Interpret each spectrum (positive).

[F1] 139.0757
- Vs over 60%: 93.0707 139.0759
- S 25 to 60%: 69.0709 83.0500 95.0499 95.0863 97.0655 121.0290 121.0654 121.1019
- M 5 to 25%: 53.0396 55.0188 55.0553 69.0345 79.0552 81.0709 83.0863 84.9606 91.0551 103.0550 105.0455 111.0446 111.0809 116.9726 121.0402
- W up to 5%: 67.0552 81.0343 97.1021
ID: Ion C8H11O2+, likely [M+H]+ of C8H10O2; structure open. Estimated probability 0.96. It comes off at 18.2 min.
Peaks: 139.0759 = C8H11O2+ (precursor); 121.0654 = C8H9O+ (loss of H2O); 111.0809 = C7H11O+ (loss of CO); 111.0446 = C6H7O2+ (loss of C2H4); 103.0550 = C8H7+ (loss of 2 H2O); 97.0655 = C6H9O+ (loss of C2H2O); 95.0863 = C7H11+ (loss of CO2); 95.0499 = C6H7O+ (loss of C2H4O); 93.0707 = C7H9+ (loss of CH2O2); 91.0551 = C7H7+ (loss of CH4O2); 83.0863 = C6H11+ (loss of C2O2); 83.0500 = C5H7O+ (loss of C3H4O); 81.0709 = C6H9+ (loss of C2H2O2); 81.0343 = C5H5O+ (loss of C3H6O); 79.0552 = C6H7+ (loss of C2H4O2); 69.0709 = C5H9+ (loss of C3H2O2); 69.0345 = C4H5O+ (loss of C4H6O); 67.0552 = C5H7+ (loss of C3H4O2); 55.0553 = C4H7+ (loss of C4H4O2); 55.0188 = C3H3O+ (loss of C5H8O); 53.0396 = C4H5+ (loss of C4H6O2)

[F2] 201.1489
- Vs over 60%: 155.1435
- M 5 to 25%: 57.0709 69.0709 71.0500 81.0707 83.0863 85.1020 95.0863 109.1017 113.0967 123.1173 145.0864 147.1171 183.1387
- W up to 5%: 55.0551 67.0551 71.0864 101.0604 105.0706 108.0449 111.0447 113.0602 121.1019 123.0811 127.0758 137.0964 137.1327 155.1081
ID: Ion C11H21O3+, likely [M+H]+ of C11H20O3; structure open. Estimated probability 0.98. It comes off at 18.2 min.
Chance of each structure for C11H20O3 [M+H]+: 4-heptanoyl butyric acid, CCCCCCC(=O)CCCC(=O)O, p=22%; other, p=78%
Peaks: 183.1387 = C11H19O2+ (loss of H2O); 155.1435 = C10H19O+ (loss of CH2O2); 147.1171 = C11H15+ (loss of 3 H2O); 145.0864 = C7H13O3+ (loss of C4H8); 137.0964 = C9H13O+ (loss of C2H8O2); 123.1173 = C9H15+ (loss of C2H6O3); 113.0967 = C7H13O+ (loss of C4H8O2); 109.1017 = C8H13+ (loss of C3H8O3); 101.0604 = C5H9O2+; 95.0863 = C7H11+; 85.1020 = C6H13+; 83.0863 = C6H11+; 81.0707 = C6H9+; 71.0864 = C5H11+; 71.0500 = C4H7O+; 69.0709 = C5H9+; 67.0551 = C5H7+; 57.0709 = C4H9+

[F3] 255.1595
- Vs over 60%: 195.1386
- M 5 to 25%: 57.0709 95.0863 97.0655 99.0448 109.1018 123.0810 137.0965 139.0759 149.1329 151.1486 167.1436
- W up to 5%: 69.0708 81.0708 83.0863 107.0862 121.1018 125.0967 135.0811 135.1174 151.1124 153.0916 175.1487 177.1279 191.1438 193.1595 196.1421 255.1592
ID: Ion formula C14H23O4+; adduct and structure open. Estimated probability 0.99. It comes off at 18.2 min.
Peaks: 255.1592 = C14H23O4+ (precursor); 195.1386 = C12H19O2+ (loss of C2H4O2); 193.1595 = C13H21O+ (loss of CH2O3); 191.1438 = C13H19O+ (loss of CH2O2 + H2O); 167.1436 = C11H19O+ (loss of C3H4O3); 151.1486 = C11H19+; 149.1329 = C11H17+; 139.0759 = C8H11O2+; 137.0965 = C9H13O+; 123.0810 = C8H11O+; 109.1018 = C8H13+; 99.0448 = C5H7O2+; 97.0655 = C6H9O+; 95.0863 = C7H11+; 57.0709 = C4H9+

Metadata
Organism: Mus musculus
Mass spectrometer: Q-Exactive
Study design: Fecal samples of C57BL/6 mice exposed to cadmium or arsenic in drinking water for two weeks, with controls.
Time: 2 weeks exposure
Material: feces
Strain: C57BL/6
Method: nanoLC Q-Exactive positive DDA
Medium: drinking water
Data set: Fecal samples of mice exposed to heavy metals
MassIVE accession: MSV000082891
